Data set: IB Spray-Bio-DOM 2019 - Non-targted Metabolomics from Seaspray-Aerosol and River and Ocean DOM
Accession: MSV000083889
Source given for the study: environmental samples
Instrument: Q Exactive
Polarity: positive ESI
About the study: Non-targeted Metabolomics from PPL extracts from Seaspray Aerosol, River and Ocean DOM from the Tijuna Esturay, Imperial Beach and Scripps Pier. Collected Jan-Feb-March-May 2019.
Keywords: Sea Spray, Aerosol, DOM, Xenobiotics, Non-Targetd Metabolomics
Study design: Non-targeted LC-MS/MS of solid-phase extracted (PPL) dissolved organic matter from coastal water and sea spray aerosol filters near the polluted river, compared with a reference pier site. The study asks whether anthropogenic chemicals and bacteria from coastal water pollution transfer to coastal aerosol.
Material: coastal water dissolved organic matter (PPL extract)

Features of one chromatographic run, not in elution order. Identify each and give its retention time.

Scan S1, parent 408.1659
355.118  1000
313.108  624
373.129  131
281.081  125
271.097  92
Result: C20H26NO8+; most likely C20H22O8 as [M+NH4]+. No structure assigned. tR 5.92 min.
Possible structures for C20H22O8 [M+NH4]+ (probability): COc1cc(CCC(=O)O)cc(-c2cc(CCC(=O)O)cc(OC)c2O)c1O 0.19; other 0.81
Peaks: 271.097 C16H15O4+ (loss of C4H11NO4); 281.081 C17H13O4+ (loss of C3H13NO4); 313.108 C18H17O5+ (loss of C2H9NO3); 355.118 C20H19O6+ (loss of 2 H2O + NH3); 373.129 C20H21O7+ (loss of H2O + NH3)

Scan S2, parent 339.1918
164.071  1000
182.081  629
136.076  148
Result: Formula C17H26N2O5 ([M+H]+), rings plus double bonds: 6. No structure assigned. tR 5.60 min.
Peaks: 136.076 C8H10NO+; 164.071 C9H10NO2+ (loss of C8H17NO3); 182.081 C9H12NO3+ (loss of C8H15NO2)

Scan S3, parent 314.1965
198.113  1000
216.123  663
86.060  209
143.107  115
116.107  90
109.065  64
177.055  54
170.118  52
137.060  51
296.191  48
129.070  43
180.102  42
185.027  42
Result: Composition C16H28NO5+; not identified further. tR 6.19 min.
Peaks: 86.060 C4H8NO+; 109.065 C7H9O+; 116.107 C6H14NO+ (loss of C10H14O4); 129.070 C10H9+ (loss of C6H19NO5); 137.060 C8H9O2+ (loss of C8H19NO3); 143.107 C8H15O2+ (loss of C8H13NO3); 170.118 C9H16NO2+ (loss of C7H12O3); 180.102 C10H14NO2+ (loss of C6H14O3); 198.113 C10H16NO3+ (loss of C6H12O2); 216.123 C10H18NO4+ (loss of C6H10O)

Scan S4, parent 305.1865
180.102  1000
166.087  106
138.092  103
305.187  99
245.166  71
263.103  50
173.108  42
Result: Composition C17H25N2O3+; not identified further. tR 5.13 min.
Peaks: 138.092 C8H12NO+ (loss of C9H13NO2); 166.087 C9H12NO2+ (loss of C8H13NO); 173.108 C11H13N2+ (loss of C6H12O3); 180.102 C10H14NO2+ (loss of C7H11NO); 245.166 C15H21N2O+ (loss of C2H4O2); 305.187 precursor

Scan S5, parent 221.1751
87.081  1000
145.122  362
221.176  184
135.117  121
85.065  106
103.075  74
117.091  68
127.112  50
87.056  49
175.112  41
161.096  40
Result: C11H25O4+; most likely C11H24O4 as [M+H]+. No structure assigned. tR 5.23 min.
Peaks: 85.065 C5H9O+ (loss of C6H16O3); 87.081 C5H11O+ (loss of C6H14O3); 103.075 C5H11O2+ (loss of C6H14O2); 117.091 C6H13O2+ (loss of C5H12O2); 127.112 C8H15O+ (loss of C3H10O3); 135.117 C10H15+ (loss of CH10O4); 145.122 C8H17O2+ (loss of C3H8O2); 221.176 precursor

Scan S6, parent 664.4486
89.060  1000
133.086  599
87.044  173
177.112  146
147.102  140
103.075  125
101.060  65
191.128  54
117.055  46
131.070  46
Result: C30H66NO14+; most likely C30H62O14 as [M+NH4]+. No structure assigned. tR 6.00 min.
Peaks: 87.044 C4H7O2+; 89.060 C4H9O2+; 101.060 C5H9O2+; 103.075 C5H11O2+; 117.055 C5H9O3+; 131.070 C6H11O3+; 147.102 C7H15O3+; 177.112 C8H17O4+; 191.128 C9H19O4+

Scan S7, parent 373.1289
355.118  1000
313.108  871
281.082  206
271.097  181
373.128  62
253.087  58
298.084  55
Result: Composition C20H21O7+; not identified further. tR 5.94 min.
Peaks: 253.087 C16H13O3+ (loss of C4H8O4); 271.097 C16H15O4+ (loss of C4H6O3); 281.082 C17H13O4+ (loss of C3H8O3); 313.108 C18H17O5+ (loss of C2H4O2); 355.118 C20H19O6+ (loss of H2O); 373.128 precursor

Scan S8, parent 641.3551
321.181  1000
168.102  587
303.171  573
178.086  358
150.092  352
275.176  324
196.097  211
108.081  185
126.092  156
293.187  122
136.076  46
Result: Composition C34H49N4O8+; not identified further. This ion alone may not settle the call. tR 6.05 min.
Peaks: 108.081 C7H10N+; 126.092 C7H12NO+; 136.076 C8H10NO+; 150.092 C9H12NO+; 168.102 C9H14NO2+; 178.086 C10H12NO2+; 196.097 C10H14NO3+; 275.176 C16H23N2O2+; 293.187 C16H25N2O3+; 303.171 C17H23N2O3+; 321.181 C17H25N2O4+

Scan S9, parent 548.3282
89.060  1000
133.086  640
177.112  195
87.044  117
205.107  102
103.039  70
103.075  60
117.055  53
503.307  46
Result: C23H50NO13+; most likely C23H46O13 as [M+NH4]+. No structure assigned. tR 4.88 min.
Possible structures for C23H46O13 [M+NH4]+ (probability): O=C(O)CCOCCOCCOCCOCCOCCOCCOCCOCCOCCOCCO 0.20; COC(=O)COCCOCCOCCOCCOCCOCCOCCOCCOCCOCCO 0.12; O=COCCOCCOCCOCCOCCOCCOCCOCCOCCOCCOCCO (in silico) 0.11; other 0.57
Peaks: 87.044 C4H7O2+; 89.060 C4H9O2+; 103.039 C4H7O3+; 103.075 C5H11O2+; 117.055 C5H9O3+; 177.112 C8H17O4+; 205.107 C9H17O5+; 503.307 C22H47O12+ (loss of CH3NO)

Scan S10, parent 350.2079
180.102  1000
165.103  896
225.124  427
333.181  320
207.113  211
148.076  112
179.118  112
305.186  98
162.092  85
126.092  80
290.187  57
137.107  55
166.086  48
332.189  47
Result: Composition C18H28N3O4+; not identified further. tR 5.84 min.
Peaks: 126.092 C7H12NO+; 137.107 C8H13N2+; 148.076 C9H10NO+; 162.092 C10H12NO+ (loss of C8H16N2O3); 165.103 C9H13N2O+ (loss of C9H15NO3); 166.086 C9H12NO2+ (loss of C9H16N2O2); 179.118 C10H15N2O+ (loss of C8H13NO3); 180.102 C10H14NO2+ (loss of C8H14N2O2); 207.113 C11H15N2O2+ (loss of C7H13NO2); 225.124 C11H17N2O3+ (loss of C7H11NO); 290.187 C16H24N3O2+ (loss of C2H4O2); 305.186 C17H25N2O3+ (loss of CH3NO); 333.181 C18H25N2O4+ (loss of NH3)

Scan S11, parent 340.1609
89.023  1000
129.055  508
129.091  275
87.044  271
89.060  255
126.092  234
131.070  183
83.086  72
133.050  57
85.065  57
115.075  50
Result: Ion formula probably C13H26NO9+. tR 5.76 min.
Peaks: 83.086 C6H11+; 85.065 C5H9O+; 87.044 C4H7O2+; 89.023 C3H5O3+; 89.060 C4H9O2+; 115.075 C6H11O2+; 129.055 C6H9O3+; 129.091 C7H13O2+; 131.070 C6H11O3+; 133.050 C5H9O4+

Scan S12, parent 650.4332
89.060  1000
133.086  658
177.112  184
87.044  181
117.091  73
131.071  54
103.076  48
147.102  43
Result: C29H64NO14+; most likely C29H60O14 as [M+NH4]+. No structure assigned. tR 5.66 min.
Peaks: 87.044 C4H7O2+; 89.060 C4H9O2+; 103.076 C5H11O2+; 117.091 C6H13O2+; 131.071 C6H11O3+; 147.102 C7H15O3+; 177.112 C8H17O4+

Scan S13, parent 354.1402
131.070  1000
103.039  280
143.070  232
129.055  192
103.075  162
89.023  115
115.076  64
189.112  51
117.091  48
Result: Level 4: C13H24NO10+. tR 5.98 min.
Peaks: 89.023 C3H5O3+; 103.039 C4H7O3+; 103.075 C5H11O2+; 115.076 C6H11O2+; 117.091 C6H13O2+; 129.055 C6H9O3+; 131.070 C6H11O3+; 143.070 C7H11O3+; 189.112 C9H17O4+ (loss of C4H7NO6)

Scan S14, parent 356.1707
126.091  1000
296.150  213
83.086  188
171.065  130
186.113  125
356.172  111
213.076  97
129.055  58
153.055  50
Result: Composition C17H26NO7+; not identified further. tR 6.25 min.
Peaks: 83.086 C6H11+; 126.091 C7H12NO+; 129.055 C6H9O3+; 153.055 C8H9O3+; 171.065 C8H11O4+ (loss of C9H15NO3); 186.113 C9H16NO3+ (loss of C8H10O4); 213.076 C10H13O5+ (loss of C7H13NO2); 296.150 C15H22NO5+ (loss of C2H4O2); 356.172 precursor

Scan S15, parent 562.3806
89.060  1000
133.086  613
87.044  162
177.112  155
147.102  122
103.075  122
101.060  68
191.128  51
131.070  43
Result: C25H56NO12+; most likely C25H52O12 as [M+NH4]+. No structure assigned. tR 5.35 min.
Possible structures for C25H52O12 [M+NH4]+ (probability): CC(C)OCCOCCOCCOCCOCCOCCOCCOCCOCCOCCOCCO 0.06; CCOCCOCCOCCOCCOCCOCCOCCOCCOCCOCCOCCOC 0.05; CC(COCCOCCOCCOCCOCCO)OCC(C)OCC(C)OCCOCCOCCO (in silico) 0.04; other 0.85
Peaks: 87.044 C4H7O2+; 89.060 C4H9O2+; 101.060 C5H9O2+; 103.075 C5H11O2+; 131.070 C6H11O3+; 147.102 C7H15O3+; 177.112 C8H17O4+; 191.128 C9H19O4+

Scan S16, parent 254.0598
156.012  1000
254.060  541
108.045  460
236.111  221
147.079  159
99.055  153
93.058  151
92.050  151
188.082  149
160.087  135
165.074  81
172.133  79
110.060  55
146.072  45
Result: C10H12N3O3S+; most likely C10H11N3O3S as [M+H]+. No structure assigned. tR 5.25 min.
Peaks: 92.050 C6H6N+ (loss of C4H6N2O3S); 93.058 C6H7N+•; 99.055 C4H7N2O+ (loss of C6H5NO2S); 108.045 C6H6NO+ (loss of C4H6N2O2S); 110.060 C6H8NO+ (loss of C4H4N2O2S); 146.072 C8H8N3+ (loss of C2H4O3S); 147.079 C8H9N3+•; 156.012 C6H6NO2S+ (loss of C4H6N2O); 160.087 C9H10N3+ (loss of CH2O3S); 188.082 C10H10N3O+ (loss of H2O2S); 254.060 precursor

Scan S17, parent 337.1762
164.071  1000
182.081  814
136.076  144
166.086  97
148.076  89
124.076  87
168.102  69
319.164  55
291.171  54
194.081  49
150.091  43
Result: C17H25N2O5+; most likely C17H24N2O5 as [M+H]+. No structure assigned. tR 5.05 min.
Peaks: 124.076 C7H10NO+; 136.076 C8H10NO+; 148.076 C9H10NO+ (loss of C8H15NO4); 150.091 C9H12NO+ (loss of C8H13NO4); 164.071 C9H10NO2+ (loss of C8H15NO3); 166.086 C9H12NO2+ (loss of C8H13NO3); 168.102 C9H14NO2+ (loss of C8H11NO3); 182.081 C9H12NO3+ (loss of C8H13NO2); 194.081 C10H12NO3+ (loss of C7H13NO2); 291.171 C16H23N2O3+ (loss of CH2O2)

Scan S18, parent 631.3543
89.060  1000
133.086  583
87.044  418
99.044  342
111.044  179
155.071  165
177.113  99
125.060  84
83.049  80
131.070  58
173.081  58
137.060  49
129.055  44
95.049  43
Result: Composition C28H55O15+; not identified further. tR 4.58 min.
Peaks: 83.049 C5H7O+; 87.044 C4H7O2+; 89.060 C4H9O2+; 95.049 C6H7O+; 99.044 C5H7O2+; 111.044 C6H7O2+; 125.060 C7H9O2+; 129.055 C6H9O3+; 131.070 C6H11O3+; 137.060 C8H9O2+; 155.071 C8H11O3+; 173.081 C8H13O4+; 177.113 C8H17O4+

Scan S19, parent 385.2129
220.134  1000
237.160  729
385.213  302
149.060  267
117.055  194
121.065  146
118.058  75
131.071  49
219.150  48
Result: Composition C22H29N2O4+; not identified further. tR 5.80 min.
Peaks: 117.055 C5H9O3+; 121.065 C8H9O+; 131.071 C6H11O3+; 149.060 C9H9O2+; 219.150 C13H19N2O+ (loss of C9H10O3); 220.134 C13H18NO2+ (loss of C9H11NO2); 237.160 C13H21N2O2+ (loss of C9H8O2); 385.213 precursor

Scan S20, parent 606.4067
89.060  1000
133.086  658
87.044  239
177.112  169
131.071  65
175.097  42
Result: C27H60NO13+; most likely C27H56O13 as [M+NH4]+. No structure assigned. tR 5.59 min.
Peaks: 87.044 C4H7O2+; 89.060 C4H9O2+; 131.071 C6H11O3+; 175.097 C8H15O4+; 177.112 C8H17O4+
